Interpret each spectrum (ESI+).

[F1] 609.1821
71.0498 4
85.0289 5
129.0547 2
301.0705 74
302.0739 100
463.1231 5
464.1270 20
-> Formula C28H32O15, ion [M+H]+. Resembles Diosmin (Oc1cc(OC2OC(COC3OC(C)C(O)C(O)C3O)C(O)C(O)C2O)cc2oc(-c3ccc(OC)c(O)c3)cc(=O)c12) but not peak for peak; possibly an isomer. Ambiguous: COc1ccc(-c2oc3cc(OC4OC(C)C(O)C(O)C4O)cc(O)c3c(=O)c2OC2OC(CO)C(O)C(O)C2O)cc1 fits too. Belongs to Phenylpropanoids and polyketides > Flavonoids. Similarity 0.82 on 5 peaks. tR 285 s.
Peaks:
- 301.0705 = C16H13O6+
- 463.1231 = C22H23O11+ (loss of C6H10O4)

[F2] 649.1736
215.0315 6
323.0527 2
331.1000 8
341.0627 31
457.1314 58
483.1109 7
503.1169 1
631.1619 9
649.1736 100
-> Likely formula C28H34O16 ([M+Na]+, ion C28H34NaO16+). Likely class: Flavonoids. tR 285 s.
Peaks:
- 215.0315 = C10H8NaO4+
- 331.1000 = C12H20NaO9+
- 341.0627 = C16H14NaO7+
- 457.1314 = C18H26NaO12+ (loss of C10H8O4)
- 483.1109 = C19H24NaO13+ (loss of C9H10O3)
- 631.1619 = C28H32NaO15+ (loss of H2O)
- 649.1736 = precursor

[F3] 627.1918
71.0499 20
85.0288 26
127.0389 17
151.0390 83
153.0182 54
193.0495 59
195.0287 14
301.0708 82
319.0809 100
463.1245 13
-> Likely formula C28H34O16 ([M+H]+, ion C28H35O16+). Likely class: Flavonoids. tR 285 s.
Peaks:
- 71.0499 = C4H7O+
- 85.0288 = C4H5O2+
- 127.0389 = C6H7O3+
- 151.0390 = C8H7O3+
- 153.0182 = C7H5O4+
- 193.0495 = C10H9O4+
- 195.0287 = C9H7O5+
- 301.0708 = C16H13O6+
- 319.0809 = C16H15O7+
- 463.1245 = C22H23O11+ (loss of C6H12O5)

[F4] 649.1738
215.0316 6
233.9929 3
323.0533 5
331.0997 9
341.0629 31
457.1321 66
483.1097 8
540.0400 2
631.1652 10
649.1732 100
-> Likely formula C28H34O16 ([M+Na]+, ion C28H34NaO16+). Likely class: Flavonoids. tR 286 s.
Peaks:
- 215.0316 = C10H8NaO4+
- 323.0533 = C16H12NaO6+
- 331.0997 = C12H20NaO9+
- 341.0629 = C16H14NaO7+
- 457.1321 = C18H26NaO12+ (loss of C10H8O4)
- 483.1097 = C19H24NaO13+ (loss of C9H10O3)
- 631.1652 = C28H32NaO15+ (loss of H2O)
- 649.1732 = precursor

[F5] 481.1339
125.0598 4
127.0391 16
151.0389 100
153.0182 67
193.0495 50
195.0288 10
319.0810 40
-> Ion formula C22H25O12+; adduct and structure open. Likely class: Flavonoids. tR 287 s.
Peaks:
- 125.0598 = C7H9O2+
- 127.0391 = C6H7O3+
- 151.0389 = C8H7O3+
- 153.0182 = C7H5O4+
- 193.0495 = C10H9O4+
- 195.0288 = C9H7O5+
- 319.0810 = C16H15O7+ (loss of C6H10O5)

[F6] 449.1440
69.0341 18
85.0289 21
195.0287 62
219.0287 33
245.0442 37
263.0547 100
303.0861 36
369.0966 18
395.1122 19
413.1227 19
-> Ion formula C22H25O10+; adduct and structure open. Likely class: Flavonoids. tR 291 s.
Peaks:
- 69.0341 = C4H5O+
- 85.0289 = C4H5O2+
- 195.0287 = C9H7O5+
- 219.0287 = C11H7O5+
- 245.0442 = C13H9O5+
- 263.0547 = C13H11O6+ (loss of C9H14O4)
- 303.0861 = C16H15O6+ (loss of C6H10O4)
- 369.0966 = C20H17O7+ (loss of C2H8O3)
- 395.1122 = C22H19O7+ (loss of 3 H2O)
- 413.1227 = C22H21O8+ (loss of 2 H2O)

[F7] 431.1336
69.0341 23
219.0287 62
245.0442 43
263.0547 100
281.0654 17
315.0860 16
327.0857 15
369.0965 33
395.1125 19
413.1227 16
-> Ion formula C22H23O9+; adduct and structure open. Likely class: Flavonoids. tR 291 s.
Peaks:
- 69.0341 = C4H5O+
- 219.0287 = C11H7O5+
- 245.0442 = C13H9O5+ (loss of C9H14O4)
- 263.0547 = C13H11O6+ (loss of C9H12O3)
- 281.0654 = C13H13O7+ (loss of C9H10O2)
- 315.0860 = C17H15O6+ (loss of C5H8O3)
- 327.0857 = C18H15O6+ (loss of C4H8O3)
- 369.0965 = C20H17O7+ (loss of C2H6O2)
- 395.1125 = C22H19O7+ (loss of 2 H2O)
- 413.1227 = C22H21O8+ (loss of H2O)

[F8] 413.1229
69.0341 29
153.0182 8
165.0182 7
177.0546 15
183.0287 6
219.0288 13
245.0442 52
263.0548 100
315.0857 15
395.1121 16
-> Ion formula C22H21O8+; adduct and structure open. tR 291 s.
Peaks:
- 69.0341 = C4H5O+
- 153.0182 = C7H5O4+
- 165.0182 = C8H5O4+
- 177.0546 = C10H9O3+
- 183.0287 = C8H7O5+
- 219.0288 = C11H7O5+ (loss of C11H14O3)
- 245.0442 = C13H9O5+ (loss of C9H12O3)
- 263.0548 = C13H11O6+ (loss of C9H10O2)
- 315.0857 = C17H15O6+ (loss of C5H6O2)
- 395.1121 = C22H19O7+ (loss of H2O)

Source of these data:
Species: Citrus hystrix
MS platform: Orbitrap Fusion
Setting: botanical garden, adult live plants
Material: leaf
Project: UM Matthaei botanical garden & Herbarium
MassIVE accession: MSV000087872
